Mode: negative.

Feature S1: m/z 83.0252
strong (>30%): 41.0147 83.0252 [C3H3N2O- (precursor)]
medium (5-30%): 40.0068 68.0018 [C2N2O-•]
C3H3N2O-; most likely C3H4N2O as [M-H]-. No structure assigned. Confidence 0.99. It comes off at 6.2 min. CE 77.
Possible structures for C3H4N2O [M-H]- (probability): N-cyanoacetamide, CC(=O)NC#N 0.43 | other 0.57

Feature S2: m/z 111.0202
strong (>30%): 41.9987 [CNO- (C3H3NO lost)] 111.0199 [C4H3N2O2- (precursor)]
medium (5-30%): 86.0176 108.9502
The ion is C4H3N2O2-. Confidence 1.00. It comes off at 6.0 min. CE 77.

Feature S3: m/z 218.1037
strong (>30%): 71.0505 [C4H7O-] 88.0404 [C3H6NO2-] 146.0825 [C6H12NO3- (C3H4O2 lost)]
medium (5-30%): 59.0141 [C2H3O2- acetate or sugar cross-ring ion] 71.0140 [C3H3O2-] 170.2156 175.9958 218.1048 [C9H16NO5- (precursor)]
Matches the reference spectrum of pantothenic acid. Formula C9H17NO5, ion [M-H]-, structure CC(C)(CO)C(O)C(=O)NCCC(=O)O. (Organic oxygen compounds / Organooxygen compounds). It comes off at 6.0 min. CE 77.

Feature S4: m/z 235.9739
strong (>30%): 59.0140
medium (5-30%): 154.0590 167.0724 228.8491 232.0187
No annotation. It comes off at 6.0 min. CE 77.

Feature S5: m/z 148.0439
strong (>30%): 46.9962 [CH3S-]
Best structure, with high confidence: Methionine, CSCCC(N)C(=O)O (C5H11NO2S, [M-H]-). Likely class: Carboxylic acids and derivatives. Confidence 0.90. It comes off at 6.2 min. CE 77.
Possible structures for C5H11NO2S [M-H]- (probability): Methionine, CSCCC(N)C(=O)O 0.90 | other 0.10

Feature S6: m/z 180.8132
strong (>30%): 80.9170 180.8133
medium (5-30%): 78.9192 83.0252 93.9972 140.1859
No annotation. It comes off at 6.1 min. CE 77.

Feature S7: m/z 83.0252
strong (>30%): 41.0145 83.0253 [C3H3N2O- (precursor)]
medium (5-30%): 40.0067 68.0019 [C2N2O-•]
C3H3N2O-; most likely C3H4N2O as [M-H]-. No structure assigned. Confidence 0.99. It comes off at 6.1 min. CE 77.
Possible structures for C3H4N2O [M-H]- (probability): N-cyanoacetamide, CC(=O)NC#N 0.43 | other 0.57

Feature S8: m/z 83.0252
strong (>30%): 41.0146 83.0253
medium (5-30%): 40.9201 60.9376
The ion is C3H3N2O-. Confidence 1.00. It comes off at 6.0 min. CE 77.
Possible structures for C3H4N2O [M-H]- (probability): 1,3-Dihydroimidazol-2-one, O=c1[nH]cc[nH]1 0.28 | Cyanoacetamide, N#CCC(N)=O 0.05 | 4H-1,3-oxazol-5-imine, N=C1CN=CO1 0.04 | other 0.63

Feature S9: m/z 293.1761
strong (>30%): 220.1474 [C14H20O2-•] 221.1547 [C14H21O2- (C3H4O2 lost)] 236.1055 [C13H16O4-•]
medium (5-30%): 121.1407 172.1135 193.1598 [C13H21O-]
Formula only (level 4): ion C17H25O4-; adduct uncertain. It comes off at 6.1 min. CE 77.

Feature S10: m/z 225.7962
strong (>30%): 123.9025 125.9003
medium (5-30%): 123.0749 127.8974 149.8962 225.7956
No annotation. It comes off at 6.0 min. CE 77.

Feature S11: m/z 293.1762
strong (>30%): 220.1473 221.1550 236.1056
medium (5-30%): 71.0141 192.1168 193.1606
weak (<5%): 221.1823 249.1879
Unknown. It comes off at 6.0 min. CE 77.

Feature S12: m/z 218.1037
strong (>30%): 59.0141 [C2H3O2- acetate or sugar cross-ring ion] 71.0504 [C4H7O-] 88.0404 [C3H6NO2-] 146.0827 [C6H12NO3- (C3H4O2 lost)]
medium (5-30%): 116.0715 [C5H10NO2-] 218.1032 [C9H16NO5- (precursor)]
C9H17NO5, seen as [M-H]-. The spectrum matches pantothenic acid, CC(C)(CO)C(O)C(=O)NCCC(=O)O (MSI level 2). Compound class: Organic oxygen compounds > Organooxygen compounds. It comes off at 6.1 min. CE 77.

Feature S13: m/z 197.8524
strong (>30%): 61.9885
Not annotated. It comes off at 6.2 min. CE 77.

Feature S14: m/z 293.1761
strong (>30%): 220.1476 [C14H20O2-•] 221.1550 [C14H21O2- (C3H4O2 lost)] 236.1058 [C13H16O4-•]
medium (5-30%): 192.1147
weak (<5%): 171.8373
Formula only (level 4): ion C17H25O4-; adduct uncertain. It comes off at 6.2 min. CE 77.

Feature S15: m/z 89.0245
strong (>30%): 43.0190 [C2H3O- (CH2O2 lost)] 89.0246 [C3H5O3- (precursor)]
medium (5-30%): 41.0033 [C2HO- (CH4O2 lost)] 41.0072
The ion is C3H5O3-. Confidence 1.00. It comes off at 6.2 min. CE 77.

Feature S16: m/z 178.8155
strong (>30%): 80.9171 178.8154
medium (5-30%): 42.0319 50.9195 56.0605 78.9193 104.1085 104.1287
Unassigned. It comes off at 6.3 min. CE 77.

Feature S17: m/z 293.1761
strong (>30%): 220.1471 [C14H20O2-•] 221.1550 [C14H21O2- (C3H4O2 lost)] 236.1054 [C13H16O4-•]
medium (5-30%): 148.0540 192.1158 251.7626 254.9458
Formula only (level 4): ion C17H25O4-; adduct uncertain. It comes off at 6.2 min. CE 77.

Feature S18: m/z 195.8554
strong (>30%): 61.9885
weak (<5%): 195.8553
Unassigned. It comes off at 6.2 min. CE 77.

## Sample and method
Sample origin: Escherichia coli
Mass spectrometer: Thermo Orbitrap Exploris 240
This injection: material: bacterial cell pellet; time: 0 h; treatment: untreated growth control; strain: clinical isolate
Dataset: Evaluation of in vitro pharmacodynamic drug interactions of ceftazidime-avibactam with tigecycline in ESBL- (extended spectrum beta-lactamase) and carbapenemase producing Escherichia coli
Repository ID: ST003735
